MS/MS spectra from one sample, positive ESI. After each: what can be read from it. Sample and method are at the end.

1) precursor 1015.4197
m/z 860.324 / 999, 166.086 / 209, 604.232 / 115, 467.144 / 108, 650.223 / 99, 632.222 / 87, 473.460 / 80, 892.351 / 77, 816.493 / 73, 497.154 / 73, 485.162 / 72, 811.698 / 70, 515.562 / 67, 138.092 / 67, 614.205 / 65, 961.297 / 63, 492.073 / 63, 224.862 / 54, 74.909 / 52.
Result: Unknown. Retention time: 384 s.

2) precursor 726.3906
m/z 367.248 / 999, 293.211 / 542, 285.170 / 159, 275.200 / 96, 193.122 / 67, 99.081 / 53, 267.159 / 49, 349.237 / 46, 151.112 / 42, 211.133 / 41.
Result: No confident match or formula. Retention time: 389 s.

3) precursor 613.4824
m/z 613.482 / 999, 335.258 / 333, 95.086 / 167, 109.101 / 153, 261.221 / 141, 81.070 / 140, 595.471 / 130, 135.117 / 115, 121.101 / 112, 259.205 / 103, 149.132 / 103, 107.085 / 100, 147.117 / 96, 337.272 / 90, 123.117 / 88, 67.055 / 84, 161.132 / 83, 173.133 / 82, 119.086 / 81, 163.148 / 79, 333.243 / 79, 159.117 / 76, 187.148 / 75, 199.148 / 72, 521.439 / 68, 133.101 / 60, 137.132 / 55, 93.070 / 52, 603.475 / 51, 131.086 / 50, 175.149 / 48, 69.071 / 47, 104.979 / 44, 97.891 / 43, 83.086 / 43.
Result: Main product ions: 335.258 C21H35O3+, 95.086 C7H11+. Composition C39H65O5+; not identified further. Class: Glycerolipids. Estimated probability 1.00. Retention time: 397 s.

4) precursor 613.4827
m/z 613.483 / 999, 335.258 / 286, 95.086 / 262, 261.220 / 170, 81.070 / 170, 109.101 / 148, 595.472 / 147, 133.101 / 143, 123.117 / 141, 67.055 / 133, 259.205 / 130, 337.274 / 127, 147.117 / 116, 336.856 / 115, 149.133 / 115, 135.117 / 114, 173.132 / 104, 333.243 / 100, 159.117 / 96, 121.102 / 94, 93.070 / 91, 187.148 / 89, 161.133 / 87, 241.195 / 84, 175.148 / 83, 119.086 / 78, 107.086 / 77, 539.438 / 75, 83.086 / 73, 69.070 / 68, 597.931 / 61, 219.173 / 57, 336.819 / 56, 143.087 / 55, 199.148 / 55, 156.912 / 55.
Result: Main product ions: 335.258 C21H35O3+, 261.220 C18H29O+, 95.086 C7H11+, 81.070 C6H9+. Composition C39H65O5+; not identified further. Class: Glycerolipids. Estimated probability 1.00. Retention time: 398 s.

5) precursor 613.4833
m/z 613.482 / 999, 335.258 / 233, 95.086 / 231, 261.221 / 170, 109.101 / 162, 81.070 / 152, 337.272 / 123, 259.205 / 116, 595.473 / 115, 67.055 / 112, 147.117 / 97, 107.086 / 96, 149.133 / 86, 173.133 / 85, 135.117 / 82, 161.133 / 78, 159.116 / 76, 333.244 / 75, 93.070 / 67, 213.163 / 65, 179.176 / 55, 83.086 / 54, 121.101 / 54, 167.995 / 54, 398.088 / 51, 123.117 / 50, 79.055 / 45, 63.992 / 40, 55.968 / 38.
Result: Main product ions: 335.258 C21H35O3+, 261.221 C18H29O+, 109.101 C8H13+, 95.086 C7H11+. Composition C39H65O5+; not identified further. Class: Glycerolipids. Estimated probability 1.00. Retention time: 393 s.

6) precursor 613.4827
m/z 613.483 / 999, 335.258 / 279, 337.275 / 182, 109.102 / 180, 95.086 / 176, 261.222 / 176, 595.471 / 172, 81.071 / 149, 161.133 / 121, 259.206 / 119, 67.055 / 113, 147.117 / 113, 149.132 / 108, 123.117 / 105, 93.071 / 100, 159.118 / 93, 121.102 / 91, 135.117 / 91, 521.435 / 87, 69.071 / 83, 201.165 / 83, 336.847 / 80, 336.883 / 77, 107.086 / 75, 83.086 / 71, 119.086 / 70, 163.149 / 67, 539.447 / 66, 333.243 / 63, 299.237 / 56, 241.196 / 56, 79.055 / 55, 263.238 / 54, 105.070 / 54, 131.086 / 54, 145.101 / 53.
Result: Main product ions: 337.275 C21H37O3+, 335.258 C21H35O3+, 109.102 C8H13+, 95.086 C7H11+. Composition C39H65O5+; not identified further. Class: Glycerolipids. Estimated probability 1.00. Retention time: 398 s.

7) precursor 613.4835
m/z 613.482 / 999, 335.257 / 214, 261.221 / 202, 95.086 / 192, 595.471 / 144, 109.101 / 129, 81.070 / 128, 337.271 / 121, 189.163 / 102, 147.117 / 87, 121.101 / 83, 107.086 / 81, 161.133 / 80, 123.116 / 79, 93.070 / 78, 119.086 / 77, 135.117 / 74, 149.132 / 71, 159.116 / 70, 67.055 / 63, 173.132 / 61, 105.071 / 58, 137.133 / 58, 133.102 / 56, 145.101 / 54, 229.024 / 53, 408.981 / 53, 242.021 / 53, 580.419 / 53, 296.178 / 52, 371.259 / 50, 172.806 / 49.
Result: Main product ions: 595.471 C39H63O4+, 335.257 C21H35O3+, 261.221 C18H29O+, 95.086 C7H11+. Composition C39H65O5+; not identified further. Class: Glycerolipids. Estimated probability 0.99. Retention time: 391 s.

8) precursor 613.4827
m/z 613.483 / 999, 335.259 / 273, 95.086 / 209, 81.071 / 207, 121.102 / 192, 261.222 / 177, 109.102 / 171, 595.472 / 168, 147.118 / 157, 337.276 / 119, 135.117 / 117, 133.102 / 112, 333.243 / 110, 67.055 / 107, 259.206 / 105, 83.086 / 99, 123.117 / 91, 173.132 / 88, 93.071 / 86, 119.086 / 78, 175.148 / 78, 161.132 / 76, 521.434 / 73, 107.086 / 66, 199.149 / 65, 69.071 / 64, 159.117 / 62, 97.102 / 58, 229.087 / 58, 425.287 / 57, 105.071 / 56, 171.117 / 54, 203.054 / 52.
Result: Fragments: 335.259 C21H35O3+, 95.086 C7H11+, 81.071 C6H9+. Composition C39H65O5+; not identified further. Class: Glycerolipids. Estimated probability 1.00. Retention time: 395 s.

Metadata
Sample origin: Chamaedorea metallica
Acquired on: Orbitrap Fusion
Sample: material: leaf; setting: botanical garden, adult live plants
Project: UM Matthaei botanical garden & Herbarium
